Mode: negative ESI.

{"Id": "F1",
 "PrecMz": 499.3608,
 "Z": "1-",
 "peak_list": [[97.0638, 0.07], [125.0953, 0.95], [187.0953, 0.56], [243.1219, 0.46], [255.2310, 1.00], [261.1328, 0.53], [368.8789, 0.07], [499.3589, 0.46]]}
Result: The ion is C28H51O7-. Eluted at 477 s. CE 25.
Annotated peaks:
- m/z 125.0953 C8H13O-
- m/z 187.0953 C9H15O4-
- m/z 243.1219 C12H19O5-
- m/z 255.2310 C16H31O2-
- m/z 261.1328 C12H21O6-
- m/z 499.3589 C28H51O7- (precursor)

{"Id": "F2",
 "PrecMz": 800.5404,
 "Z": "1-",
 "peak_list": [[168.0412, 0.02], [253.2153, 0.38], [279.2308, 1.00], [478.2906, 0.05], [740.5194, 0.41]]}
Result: Fragments are those of a phosphatidylcholine. Mass fits PC 16:1_18:2, C42H78NO8P, as [M+HCOO]-. Eluted at 487 s. CE 25.
Annotated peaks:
- m/z 253.2153 C16H29O2-
- m/z 279.2308 C18H31O2-
- m/z 478.2906 C23H45NO7P-
- m/z 740.5194 C41H75NO8P- loss of C2H4O2

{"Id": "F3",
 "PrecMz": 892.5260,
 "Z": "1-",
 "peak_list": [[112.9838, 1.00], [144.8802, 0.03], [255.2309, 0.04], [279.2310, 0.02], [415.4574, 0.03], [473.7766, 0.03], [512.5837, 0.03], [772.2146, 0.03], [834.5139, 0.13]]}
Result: The ion is C46H80NNaO12P-. This ion alone may not settle the call. Eluted at 484 s. CE 25.
Annotated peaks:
- m/z 112.9838 C2H2NaO4-

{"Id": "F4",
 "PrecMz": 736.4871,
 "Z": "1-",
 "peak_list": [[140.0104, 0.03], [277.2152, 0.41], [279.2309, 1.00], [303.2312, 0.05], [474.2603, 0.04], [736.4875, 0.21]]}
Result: Head-group and chain ions give phosphatidylethanolamine: PE 18:2_18:3, C41H72NO8P, [M-H]-. Eluted at 482 s. CE 25.
Annotated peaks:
- m/z 277.2152 C18H29O2-
- m/z 279.2309 C18H31O2-
- m/z 303.2312 C20H31O2-
- m/z 736.4875 C41H71NO8P- (precursor)

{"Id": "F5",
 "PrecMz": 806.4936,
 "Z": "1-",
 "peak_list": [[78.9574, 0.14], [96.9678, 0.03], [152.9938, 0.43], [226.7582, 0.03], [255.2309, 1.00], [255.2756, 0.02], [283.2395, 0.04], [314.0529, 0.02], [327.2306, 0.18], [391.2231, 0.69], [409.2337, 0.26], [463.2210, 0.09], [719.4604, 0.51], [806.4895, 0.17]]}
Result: Fragments are those of a phosphatidylserine. Mass fits PS 16:0_22:6, C44H74NO10P, as [M-H]-. Chain lengths come from the fragments; sn-positions and double-bond positions are open. Eluted at 481 s. CE 25.
Annotated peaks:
- m/z 152.9938 C3H6O5P-
- m/z 255.2309 C16H31O2-
- m/z 327.2306 C22H31O2-
- m/z 391.2231 C19H36O6P-
- m/z 409.2337 C19H38O7P-
- m/z 463.2210 C25H36O6P-
- m/z 719.4604 C41H68O8P- loss of C3H5NO2
- m/z 806.4895 C44H73NO10P- (precursor)

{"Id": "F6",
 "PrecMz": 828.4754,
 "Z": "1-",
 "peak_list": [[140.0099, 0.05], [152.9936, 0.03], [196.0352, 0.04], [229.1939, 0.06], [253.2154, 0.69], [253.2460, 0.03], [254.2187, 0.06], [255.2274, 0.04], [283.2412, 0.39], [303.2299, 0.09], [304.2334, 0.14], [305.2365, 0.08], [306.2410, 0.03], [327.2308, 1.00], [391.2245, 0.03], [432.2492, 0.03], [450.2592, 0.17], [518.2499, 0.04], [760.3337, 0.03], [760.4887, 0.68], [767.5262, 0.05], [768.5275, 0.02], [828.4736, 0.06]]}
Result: Lipid PE 38:7 (C43H72NO8P, [M-H+HCOONa]-); chains and positions are not fixed. This ion alone may not settle the call. Eluted at 478 s. CE 25.
Annotated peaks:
- m/z 229.1939 C17H25-
- m/z 253.2154 C16H29O2-
- m/z 283.2412 C21H31-
- m/z 303.2299 C20H31O2-
- m/z 327.2308 C22H31O2-
- m/z 760.4887 C43H71NO8P- loss of CHNaO2
- m/z 828.4736 C44H72NNaO10P- (precursor)

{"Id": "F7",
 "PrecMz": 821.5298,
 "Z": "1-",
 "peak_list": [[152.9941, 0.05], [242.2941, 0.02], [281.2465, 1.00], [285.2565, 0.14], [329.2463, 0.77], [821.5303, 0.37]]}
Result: Head-group and chain ions give phosphatidylglycerol (or its isomer BMP): PG 18:1_22:5, C46H79O10P, [M-H]-. Eluted at 483 s. CE 25.
Annotated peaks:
- m/z 152.9941 C3H6O5P-
- m/z 281.2465 C18H33O2-
- m/z 285.2565 C21H33-
- m/z 329.2463 C22H33O2-
- m/z 821.5303 C46H78O10P- (precursor)

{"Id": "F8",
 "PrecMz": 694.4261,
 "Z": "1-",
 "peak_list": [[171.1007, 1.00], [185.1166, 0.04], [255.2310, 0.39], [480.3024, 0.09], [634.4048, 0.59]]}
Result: Lipid PC 25:1;O (C33H64NO9P, [M+HCOO]-); chains and positions are not fixed. Eluted at 485 s. CE 25.
Annotated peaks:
- m/z 171.1007 C9H15O3-
- m/z 185.1166 C10H17O3-
- m/z 255.2310 C16H31O2-
- m/z 634.4048 C32H61NO9P- loss of C2H4O2

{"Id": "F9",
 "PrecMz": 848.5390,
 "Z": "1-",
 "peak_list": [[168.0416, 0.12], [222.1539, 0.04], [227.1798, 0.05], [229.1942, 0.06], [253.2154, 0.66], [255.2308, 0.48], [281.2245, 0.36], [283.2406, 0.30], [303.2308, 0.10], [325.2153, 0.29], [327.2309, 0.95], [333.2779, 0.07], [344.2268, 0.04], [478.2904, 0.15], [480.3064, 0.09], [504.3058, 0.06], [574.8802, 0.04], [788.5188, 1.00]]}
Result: Lipid: PC 16:1_22:6 (C46H78NO8P, [M+HCOO]-). Chain lengths come from the fragments; sn-positions and double-bond positions are open. Eluted at 477 s. CE 25.
Annotated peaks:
- m/z 168.0416 C4H11NO4P-
- m/z 227.1798 C17H23-
- m/z 229.1942 C17H25-
- m/z 253.2154 C16H29O2-
- m/z 255.2308 C16H31O2-
- m/z 281.2245 C21H29-
- m/z 283.2406 C21H31-
- m/z 303.2308 C20H31O2-
- m/z 325.2153 C22H29O2-
- m/z 327.2309 C22H31O2-
- m/z 333.2779 C22H37O2-
- m/z 478.2904 C23H45NO7P-
- m/z 480.3064 C23H47NO7P-
- m/z 504.3058 C25H47NO7P-
- m/z 788.5188 C45H75NO8P- loss of C2H4O2

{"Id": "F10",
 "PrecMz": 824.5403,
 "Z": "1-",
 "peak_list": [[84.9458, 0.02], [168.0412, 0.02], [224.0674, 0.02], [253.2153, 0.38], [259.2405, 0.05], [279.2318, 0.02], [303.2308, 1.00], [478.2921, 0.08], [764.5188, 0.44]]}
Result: Lipid: PC 16:1_20:4 (C44H78NO8P, [M+HCOO]-). Double-bond positions are not determined. Eluted at 486 s. CE 25.
Annotated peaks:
- m/z 253.2153 C16H29O2-
- m/z 259.2405 C19H31-
- m/z 303.2308 C20H31O2-
- m/z 764.5188 C43H75NO8P- loss of C2H4O2

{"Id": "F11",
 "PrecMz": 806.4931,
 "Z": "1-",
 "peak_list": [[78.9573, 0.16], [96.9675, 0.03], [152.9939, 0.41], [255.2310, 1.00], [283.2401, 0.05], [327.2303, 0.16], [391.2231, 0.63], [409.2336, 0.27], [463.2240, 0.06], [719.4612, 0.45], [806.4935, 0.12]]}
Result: Head-group and chain ions give phosphatidylserine: PS 16:0_22:6, C44H74NO10P, [M-H]-. Chain lengths come from the fragments; sn-positions and double-bond positions are open. Eluted at 474 s. CE 25.
Annotated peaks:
- m/z 152.9939 C3H6O5P-
- m/z 255.2310 C16H31O2-
- m/z 283.2401 C21H31-
- m/z 327.2303 C22H31O2-
- m/z 391.2231 C19H36O6P-
- m/z 409.2336 C19H38O7P-
- m/z 719.4612 C41H68O8P- loss of C3H5NO2
- m/z 806.4935 C44H73NO10P- (precursor)

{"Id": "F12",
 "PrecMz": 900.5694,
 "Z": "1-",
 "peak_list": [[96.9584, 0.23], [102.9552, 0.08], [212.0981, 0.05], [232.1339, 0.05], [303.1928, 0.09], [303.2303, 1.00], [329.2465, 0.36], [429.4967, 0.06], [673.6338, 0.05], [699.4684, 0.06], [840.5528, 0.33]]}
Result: Head-group and chain ions give phosphatidylcholine: PC 20:4_22:5, C50H82NO8P, [M+HCOO]-. Chain lengths come from the fragments; sn-positions and double-bond positions are open. Eluted at 483 s. CE 25.
Annotated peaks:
- m/z 303.2303 C20H31O2-
- m/z 329.2465 C22H33O2-

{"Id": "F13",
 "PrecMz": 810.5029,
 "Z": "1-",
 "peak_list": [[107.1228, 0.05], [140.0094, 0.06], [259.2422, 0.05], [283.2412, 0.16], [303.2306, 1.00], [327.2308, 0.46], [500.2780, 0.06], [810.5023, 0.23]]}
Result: [M-H]- of PE 20:4_22:6, C47H74NO8P (rule-based lipid annotation). Double-bond positions are not determined. Eluted at 482 s. CE 25.
Annotated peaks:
- m/z 283.2412 C21H31-
- m/z 303.2306 C20H31O2-
- m/z 327.2308 C22H31O2-
- m/z 500.2780 C32H38NO4-
- m/z 810.5023 C47H73NO8P- (precursor)

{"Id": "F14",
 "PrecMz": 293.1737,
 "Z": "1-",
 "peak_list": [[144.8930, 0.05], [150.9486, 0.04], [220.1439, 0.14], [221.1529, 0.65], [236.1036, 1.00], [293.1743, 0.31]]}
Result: C17H25O4-; most likely C17H26O4 as [M-H]-. No structure assigned. Eluted at 478 s. CE 25.
Chance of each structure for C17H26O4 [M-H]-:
- 0.37 CC(C)(C)C1=CC(O)(CCC(=O)O)C=C(C(C)(C)C)C1=O
- 0.04 CCOC(=O)C1=CC(O)(C(C)(C)C)C(=O)C(C(C)(C)C)=C1
- 0.04 (3,5-ditert-butyl-4-hydroxyphenyl) 3-hydroxypropanoate, CC(C)(C)c1cc(OC(=O)CCO)cc(C(C)(C)C)c1O
- 0.55 something else
Annotated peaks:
- m/z 221.1529 C14H21O2- loss of C3H4O2
- m/z 236.1036 C13H16O4-•
- m/z 293.1743 C17H25O4- (precursor)

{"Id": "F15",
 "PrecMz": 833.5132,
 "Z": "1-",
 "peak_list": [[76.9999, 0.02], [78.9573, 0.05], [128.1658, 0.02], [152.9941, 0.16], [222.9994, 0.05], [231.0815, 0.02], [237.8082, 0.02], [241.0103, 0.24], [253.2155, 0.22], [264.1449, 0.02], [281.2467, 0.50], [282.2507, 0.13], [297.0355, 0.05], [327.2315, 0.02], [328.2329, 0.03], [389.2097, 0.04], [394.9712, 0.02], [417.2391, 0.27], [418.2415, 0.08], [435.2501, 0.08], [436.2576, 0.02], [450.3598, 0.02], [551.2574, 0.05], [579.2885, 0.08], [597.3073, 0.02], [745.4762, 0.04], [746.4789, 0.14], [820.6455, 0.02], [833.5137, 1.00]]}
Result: Lipid: PI 16:1_18:1 (C43H79O13P, [M-H]-). Eluted at 475 s. CE 25.
Annotated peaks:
- m/z 152.9941 C3H6O5P-
- m/z 222.9994 C6H8O7P-
- m/z 241.0103 C6H10O8P-
- m/z 253.2155 C16H29O2-
- m/z 281.2467 C18H33O2-
- m/z 297.0355 C9H14O9P-
- m/z 389.2097 C26H29O3-
- m/z 435.2501 C28H35O4-
- m/z 551.2574 C25H44O11P-
- m/z 579.2885 C27H48O11P-
- m/z 833.5137 C43H78O13P- (precursor)

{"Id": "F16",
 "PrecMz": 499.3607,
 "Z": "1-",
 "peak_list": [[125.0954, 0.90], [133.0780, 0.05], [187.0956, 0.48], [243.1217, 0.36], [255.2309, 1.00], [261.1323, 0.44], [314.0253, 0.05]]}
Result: The ion is C28H51O7-. Eluted at 484 s. CE 25.
Annotated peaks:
- m/z 125.0954 C8H13O-
- m/z 187.0956 C9H15O4-
- m/z 243.1217 C12H19O5-
- m/z 255.2309 C16H31O2-
- m/z 261.1323 C12H21O6-

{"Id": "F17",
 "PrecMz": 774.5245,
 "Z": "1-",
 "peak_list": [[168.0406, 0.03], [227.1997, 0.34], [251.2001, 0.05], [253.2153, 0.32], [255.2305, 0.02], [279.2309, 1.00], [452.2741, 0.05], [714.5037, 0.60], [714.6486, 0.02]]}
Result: Fragments are those of a phosphatidylcholine. Mass fits PC 32:2, C40H76NO8P, as [M+HCOO]-. Sum composition; the individual chains are not resolved. Eluted at 487 s. CE 25.
Annotated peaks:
- m/z 227.1997 C14H27O2-
- m/z 251.2001 C16H27O2-
- m/z 253.2153 C16H29O2-
- m/z 279.2309 C18H31O2-
- m/z 452.2741 C21H43NO7P-
- m/z 714.5037 C39H73NO8P- loss of C2H4O2

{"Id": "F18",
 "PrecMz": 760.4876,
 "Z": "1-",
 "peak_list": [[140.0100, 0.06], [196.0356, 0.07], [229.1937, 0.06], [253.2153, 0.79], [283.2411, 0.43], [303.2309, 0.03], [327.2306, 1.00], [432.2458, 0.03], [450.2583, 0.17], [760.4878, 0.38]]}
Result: PE 16:1_22:6, C43H72NO8P, [M-H]-; phosphatidylethanolamine by its class-specific fragments. Eluted at 487 s. CE 25.
Annotated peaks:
- m/z 140.0100 C2H7NO4P-
- m/z 196.0356 C5H11NO5P-
- m/z 229.1937 C17H25-
- m/z 253.2153 C16H29O2-
- m/z 283.2411 C21H31-
- m/z 327.2306 C22H31O2-
- m/z 450.2583 C21H41NO7P-
- m/z 760.4878 C43H71NO8P- (precursor)

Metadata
Acquired on: Thermo Q Exactive Plus Orbitrap
Preparation in this study: Liver lipids extracted by MTBE/methanol/water, dried under nitrogen; reversed-phase C18 UPLC; Q Exactive Plus, positive and negative ESI, MS1 200-1800, HCD MS2; LipidSearch identification.
Sample metadata: method: negative mode, reversed phase C18; run type: pooled QC; material: Liver; chromatography: Reversed phase; ACQUITY UPLC CSH C18 (100 x 2.1mm,1.7um)
Dataset: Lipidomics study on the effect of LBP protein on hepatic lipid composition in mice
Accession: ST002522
